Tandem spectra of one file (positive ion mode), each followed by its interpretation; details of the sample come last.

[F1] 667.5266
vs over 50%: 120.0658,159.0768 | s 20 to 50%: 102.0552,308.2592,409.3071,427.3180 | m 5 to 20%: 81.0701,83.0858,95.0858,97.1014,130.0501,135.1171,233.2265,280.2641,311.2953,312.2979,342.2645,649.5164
Likely formula C38H70N2O7 ([M+H]+, ion C38H71N2O7+). Class: Carboxylic acids and derivatives. Observed at 12.1 min.
Peak formulas, by exact mass: 649.5164 C38H69N2O6+ (H2O lost); 427.3180 C23H43N2O5+; 409.3071 C23H41N2O4+; 342.2645 C19H36NO4+; 311.2953 C20H39O2+; 308.2592 C19H34NO2+; 280.2641 C18H34NO+; 233.2265 C17H29+; 159.0768 C6H11N2O3+; 135.1171 C10H15+; 130.0501 C5H8NO3+; 120.0658 C4H10NO3+; 102.0552 C4H8NO2+; 97.1014 C7H13+; 95.0858 C7H11+; 83.0858 C6H11+; 81.0701 C6H9+

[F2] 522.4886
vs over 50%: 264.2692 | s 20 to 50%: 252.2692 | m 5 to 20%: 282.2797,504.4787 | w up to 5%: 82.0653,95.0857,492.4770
Level 3: Cer 18:1;O2/15:1 | C33H63NO3 | [M+H]+. Observed at 12.1 min.
Peak formulas, by exact mass: 504.4787 C33H62NO2+ (H2O lost); 282.2797 C18H36NO+; 264.2692 C18H34N+; 252.2692 C17H34N+; 82.0653 C5H8N+

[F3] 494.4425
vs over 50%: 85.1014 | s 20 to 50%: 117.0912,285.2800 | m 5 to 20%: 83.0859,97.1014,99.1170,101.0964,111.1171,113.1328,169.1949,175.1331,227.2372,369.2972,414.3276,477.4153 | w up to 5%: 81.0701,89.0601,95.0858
Likely formula C27H56O6 ([M+NH4]+, ion C27H60NO6+). Class: Organooxygen compounds. Observed at 12.1 min.
Peak formulas, by exact mass: 477.4153 C27H57O6+ (NH3 lost); 227.2372 C15H31O+; 175.1331 C9H19O3+; 169.1949 C12H25+; 117.0912 C6H13O2+; 113.1328 C8H17+; 111.1171 C8H15+; 101.0964 C6H13O+; 99.1170 C7H15+; 97.1014 C7H13+; 95.0858 C7H11+; 85.1014 C6H13+; 83.0859 C6H11+; 81.0701 C6H9+
Ranked candidates for C27H56O6 [M+NH4]+: CCCCCCCCCCCCOCC(C)OCC(C)OCC(C)OCC(C)OCC(C)O (in silico), p=20%; CCCCCCCCCCCCOC(C)COC(C)COC(C)COC(C)COC(C)CO, p=7%; something else, p=73%

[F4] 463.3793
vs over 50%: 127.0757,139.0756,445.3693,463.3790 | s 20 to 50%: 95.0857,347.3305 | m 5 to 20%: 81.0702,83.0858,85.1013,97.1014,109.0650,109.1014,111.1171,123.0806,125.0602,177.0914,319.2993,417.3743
Ion formula C29H51O4+; adduct and structure open. Observed at 12.2 min.
Peak formulas, by exact mass: 463.3790 C29H51O4+ precursor; 445.3693 C29H49O3+ (H2O lost); 417.3743 C28H49O2+ (CH2O2 lost); 347.3305 C24H43O+; 319.2993 C22H39O+; 177.0914 C11H13O2+; 139.0756 C8H11O2+; 127.0757 C7H11O2+; 125.0602 C7H9O2+; 123.0806 C8H11O+; 111.1171 C8H15+; 109.1014 C8H13+; 109.0650 C7H9O+; 97.1014 C7H13+; 95.0857 C7H11+; 85.1013 C6H13+; 83.0858 C6H11+; 81.0702 C6H9+

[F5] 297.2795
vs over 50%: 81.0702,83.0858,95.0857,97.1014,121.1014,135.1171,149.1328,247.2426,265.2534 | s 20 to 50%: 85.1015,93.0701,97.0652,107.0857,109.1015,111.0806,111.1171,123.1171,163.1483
Ion formula C19H37O2+; adduct and structure open. Class: Fatty Acyls. Observed at 12.2 min.
Peak formulas, by exact mass: 265.2534 C18H33O+ (CH4O lost); 247.2426 C18H31+ (CH6O2 lost); 163.1483 C12H19+; 149.1328 C11H17+; 135.1171 C10H15+; 123.1171 C9H15+; 121.1014 C9H13+; 111.1171 C8H15+; 111.0806 C7H11O+; 109.1015 C8H13+; 107.0857 C8H11+; 97.1014 C7H13+; 97.0652 C6H9O+; 95.0857 C7H11+; 93.0701 C7H9+; 85.1015 C6H13+; 83.0858 C6H11+; 81.0702 C6H9+

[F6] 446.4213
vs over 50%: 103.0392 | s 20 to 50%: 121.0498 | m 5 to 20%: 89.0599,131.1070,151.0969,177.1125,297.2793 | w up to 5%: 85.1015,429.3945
Ion formula C26H56NO4+; adduct and structure open. Observed at 12.3 min.
Peak formulas, by exact mass: 151.0969 C6H15O4+; 131.1070 C7H15O2+; 121.0498 C4H9O4+; 103.0392 C4H7O3+

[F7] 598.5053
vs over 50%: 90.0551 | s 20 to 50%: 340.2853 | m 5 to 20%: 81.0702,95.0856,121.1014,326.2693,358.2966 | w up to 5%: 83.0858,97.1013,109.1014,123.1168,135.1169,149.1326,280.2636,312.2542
Ion formula C35H68NO6+; adduct and structure open. Class: Carboxylic acids and derivatives. Observed at 12.3 min.
Peak formulas, by exact mass: 358.2966 C20H40NO4+; 340.2853 C20H38NO3+; 326.2693 C19H36NO3+; 135.1169 C10H15+; 121.1014 C9H13+; 109.1014 C8H13+; 97.1013 C7H13+; 95.0856 C7H11+; 90.0551 C3H8NO2+; 83.0858 C6H11+; 81.0702 C6H9+

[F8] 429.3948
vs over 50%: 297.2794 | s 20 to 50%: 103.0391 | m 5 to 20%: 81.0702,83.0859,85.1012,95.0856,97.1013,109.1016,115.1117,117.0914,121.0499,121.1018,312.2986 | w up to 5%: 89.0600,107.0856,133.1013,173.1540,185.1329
Likely formula C26H52O4 ([M+H]+, ion C26H53O4+). Observed at 12.3 min.
Peak formulas, by exact mass: 297.2794 C19H37O2+; 121.1018 C9H13+; 121.0499 C4H9O4+; 117.0914 C6H13O2+; 115.1117 C7H15O+; 109.1016 C8H13+; 107.0856 C8H11+; 103.0391 C4H7O3+; 97.1013 C7H13+; 95.0856 C7H11+; 85.1012 C6H13+; 83.0859 C6H11+; 81.0702 C6H9+

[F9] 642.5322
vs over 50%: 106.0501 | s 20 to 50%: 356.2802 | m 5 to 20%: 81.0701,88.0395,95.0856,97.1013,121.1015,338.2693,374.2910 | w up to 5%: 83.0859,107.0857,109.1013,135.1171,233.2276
Likely formula C37H71NO7 ([M+H]+, ion C37H72NO7+). Class: Carboxylic acids and derivatives. Observed at 12.4 min.
Peak formulas, by exact mass: 374.2910 C20H40NO5+; 356.2802 C20H38NO4+; 338.2693 C20H36NO3+; 135.1171 C10H15+; 121.1015 C9H13+; 109.1013 C8H13+; 106.0501 C3H8NO3+; 97.1013 C7H13+; 95.0856 C7H11+; 88.0395 C3H6NO2+; 83.0859 C6H11+; 81.0701 C6H9+
Ranked candidates for C37H71NO7 [M+H]+: CC(C)CCCCCCCCCCCC(O)CC(=O)OC(CCCCCCCCCCCC(C)C)CC(=O)NC(CO)C(=O)O (in silico), p=14%; something else, p=86%

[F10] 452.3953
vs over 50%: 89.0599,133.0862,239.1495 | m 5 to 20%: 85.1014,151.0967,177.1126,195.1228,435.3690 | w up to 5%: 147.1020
Likely formula C24H50O6 ([M+NH4]+, ion C24H54NO6+). Class: Organooxygen compounds. Observed at 12.5 min.
Peak formulas, by exact mass: 435.3690 C24H51O6+ (NH3 lost); 239.1495 C10H23O6+; 195.1228 C8H19O5+; 151.0967 C6H15O4+; 147.1020 C7H15O3+; 85.1014 C6H13+
Ranked candidates for C24H50O6 [M+NH4]+: CCCCCCCCCCCCCCOCCOCCOCCOCCOCCO, p=55%; something else, p=45%

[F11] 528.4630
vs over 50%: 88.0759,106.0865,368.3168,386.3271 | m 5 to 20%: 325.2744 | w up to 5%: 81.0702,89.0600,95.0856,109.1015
Ion formula C31H62NO5+; adduct and structure open. Class: Fatty Acyls. Observed at 12.6 min.
Peak formulas, by exact mass: 386.3271 C22H44NO4+; 368.3168 C22H42NO3+; 325.2744 C20H37O3+; 106.0865 C4H12NO2+; 95.0856 C7H11+; 88.0759 C4H10NO+

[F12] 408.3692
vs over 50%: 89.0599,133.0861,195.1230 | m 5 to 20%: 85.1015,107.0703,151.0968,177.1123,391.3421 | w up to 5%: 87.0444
Likely formula C22H46O5 ([M+NH4]+, ion C22H50NO5+). Class: Organooxygen compounds. Observed at 12.6 min.
Peak formulas, by exact mass: 391.3421 C22H47O5+ (NH3 lost); 195.1230 C8H19O5+; 151.0968 C6H15O4+; 107.0703 C4H11O3+; 85.1015 C6H13+
Ranked candidates for C22H46O5 [M+NH4]+: 2-[2-[2-(2-tetradecoxyethoxy)ethoxy]ethoxy]ethanol, CCCCCCCCCCCCCCOCCOCCOCCOCCO, p=61%; something else, p=39%

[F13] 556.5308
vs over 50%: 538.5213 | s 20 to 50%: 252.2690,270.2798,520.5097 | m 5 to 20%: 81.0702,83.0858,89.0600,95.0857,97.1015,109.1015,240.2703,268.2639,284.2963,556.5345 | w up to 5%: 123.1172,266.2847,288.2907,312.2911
Likely formula C34H69NO4 ([M+H]+, ion C34H70NO4+). Class: Sphingolipids. Observed at 12.8 min.
Peak formulas, by exact mass: 556.5345 C34H70NO4+ precursor; 538.5213 C34H68NO3+ (H2O lost); 520.5097 C34H66NO2+ (2 H2O lost); 288.2907 C17H38NO2+; 270.2798 C17H36NO+; 268.2639 C17H34NO+; 252.2690 C17H34N+; 123.1172 C9H15+; 109.1015 C8H13+; 97.1015 C7H13+; 95.0857 C7H11+; 83.0858 C6H11+; 81.0702 C6H9+

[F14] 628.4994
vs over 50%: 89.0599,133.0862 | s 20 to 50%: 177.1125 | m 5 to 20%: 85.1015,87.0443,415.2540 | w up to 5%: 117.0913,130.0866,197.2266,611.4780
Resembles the [M+NH4]+ spectrum of Polidocanol (CCCCCCCCCCCCOCCOCCOCCOCCOCCOCCOCCOCCOCCO, m/z 600.4681); the precursor differs by +C2H4. Formula C32H66O10, [M+NH4]+. Suggests C2H4 more (chain two carbons longer, or two methyls). The link is tentative. Observed at 12.8 min.
Peak formulas, by exact mass: 415.2540 C18H39O10+; 197.2266 C14H29+; 177.1125 C8H17O4+; 117.0913 C6H13O2+; 89.0599 C4H9O2+; 87.0443 C4H7O2+; 85.1015 C6H13+

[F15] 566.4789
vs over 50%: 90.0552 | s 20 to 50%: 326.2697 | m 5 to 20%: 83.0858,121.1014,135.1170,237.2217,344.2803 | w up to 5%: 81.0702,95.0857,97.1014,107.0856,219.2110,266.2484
Ion formula C34H64NO5+; adduct and structure open. Class: Carboxylic acids and derivatives. Observed at 12.9 min.
Peak formulas, by exact mass: 344.2803 C19H38NO4+; 326.2697 C19H36NO3+; 266.2484 C17H32NO+; 237.2217 C16H29O+; 135.1170 C10H15+; 121.1014 C9H13+; 97.1014 C7H13+; 95.0857 C7H11+; 90.0552 C3H8NO2+; 83.0858 C6H11+; 81.0702 C6H9+

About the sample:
Source given for the study: environmental samples
MS platform: Q Exactive
Study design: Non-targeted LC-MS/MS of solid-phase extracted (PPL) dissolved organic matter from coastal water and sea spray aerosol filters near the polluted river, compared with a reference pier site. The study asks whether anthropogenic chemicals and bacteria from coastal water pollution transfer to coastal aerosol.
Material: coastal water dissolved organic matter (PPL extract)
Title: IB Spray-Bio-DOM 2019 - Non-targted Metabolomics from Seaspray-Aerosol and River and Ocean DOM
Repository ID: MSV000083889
